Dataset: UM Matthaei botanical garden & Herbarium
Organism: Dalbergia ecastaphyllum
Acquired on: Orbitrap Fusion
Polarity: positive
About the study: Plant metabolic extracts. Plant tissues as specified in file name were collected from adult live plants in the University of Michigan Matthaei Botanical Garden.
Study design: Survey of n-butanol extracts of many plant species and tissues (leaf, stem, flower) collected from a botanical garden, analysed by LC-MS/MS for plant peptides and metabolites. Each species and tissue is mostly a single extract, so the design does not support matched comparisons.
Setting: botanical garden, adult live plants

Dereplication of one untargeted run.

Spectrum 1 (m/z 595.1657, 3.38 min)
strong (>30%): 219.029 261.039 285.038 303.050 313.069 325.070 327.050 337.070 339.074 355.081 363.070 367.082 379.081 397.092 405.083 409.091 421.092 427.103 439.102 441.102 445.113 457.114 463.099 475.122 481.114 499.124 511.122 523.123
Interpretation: The ion is C27H31O15+.
Peak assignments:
  219.029: C11H7O5+
  261.039: C13H9O6+
  303.050: C15H11O7+
  325.070: C18H13O6+
  327.050: C17H11O7+
  337.070: C19H13O6+
  355.081: C19H15O7+
  363.070: C17H15O9+
  367.082: C20H15O7+
  397.092: C21H17O8+ loss of C6H14O7
  405.083: C19H17O10+ loss of C8H14O5
  427.103: C22H19O9+ loss of C5H12O6
  441.102: C19H21O12+ loss of C8H10O3
  445.113: C22H21O10+ loss of C5H10O5
  457.114: C23H21O10+ loss of C4H10O5
  481.114: C25H21O10+ loss of C2H10O5
  499.124: C25H23O11+ loss of C2H8O4
  523.123: C27H23O11+ loss of H8O4

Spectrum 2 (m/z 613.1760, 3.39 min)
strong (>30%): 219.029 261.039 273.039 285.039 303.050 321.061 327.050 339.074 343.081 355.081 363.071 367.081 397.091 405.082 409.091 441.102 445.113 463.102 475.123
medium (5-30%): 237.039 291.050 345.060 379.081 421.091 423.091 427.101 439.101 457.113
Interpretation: Ion C27H33O16+, likely [M+H]+ of C27H32O16; structure open.
Peak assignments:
  219.029: C11H7O5+
  237.039: C11H9O6+
  261.039: C13H9O6+
  273.039: C14H9O6+
  285.039: C15H9O6+
  291.050: C14H11O7+
  303.050: C15H11O7+
  321.061: C15H13O8+
  327.050: C17H11O7+
  343.081: C18H15O7+
  345.060: C17H13O8+
  355.081: C19H15O7+
  363.071: C17H15O9+
  405.082: C19H17O10+
  423.091: C19H19O11+ loss of C8H14O5
  441.102: C19H21O12+ loss of C8H12O4
  445.113: C22H21O10+ loss of C5H12O6
  463.102: C25H19O9+ loss of C2H14O7
  475.123: C23H23O11+ loss of C4H10O5
Candidates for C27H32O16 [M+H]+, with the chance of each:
  O=C(CC(=O)c1c(O)c(C2OC(CO)C(O)C(O)C2O)c(O)c(C2OC(CO)C(O)C(O)C2O)c1O)c1ccc(O)cc1: 0.04
  O=C1CC(O)(c2ccc(O)cc2)Oc2c1c(O)c(C1OC(CO)C(O)C(O)C1O)c(O)c2C1OC(CO)C(O)C(O)C1O: 0.03
  O=C1CC(c2ccc(O)c(O)c2)Oc2c1c(O)c(C1OC(CO)C(O)C(O)C1O)c(O)c2C1OC(CO)C(O)C(O)C1O (in silico): 0.03
  not listed: 0.90

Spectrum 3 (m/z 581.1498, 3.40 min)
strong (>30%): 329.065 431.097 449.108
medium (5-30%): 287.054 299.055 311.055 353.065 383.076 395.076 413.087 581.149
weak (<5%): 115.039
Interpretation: The ion is C26H29O15+. Class: Flavonoids.
Peak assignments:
  115.039: C5H7O3+
  287.054: C15H11O6+
  299.055: C16H11O6+
  311.055: C17H11O6+
  329.065: C17H13O7+
  353.065: C19H13O7+
  383.076: C20H15O8+ loss of C6H14O7
  413.087: C21H17O9+ loss of C5H12O6
  431.097: C21H19O10+ loss of C5H10O5
  449.108: C21H21O11+ loss of C5H8O4
  581.149: C26H29O15+ precursor
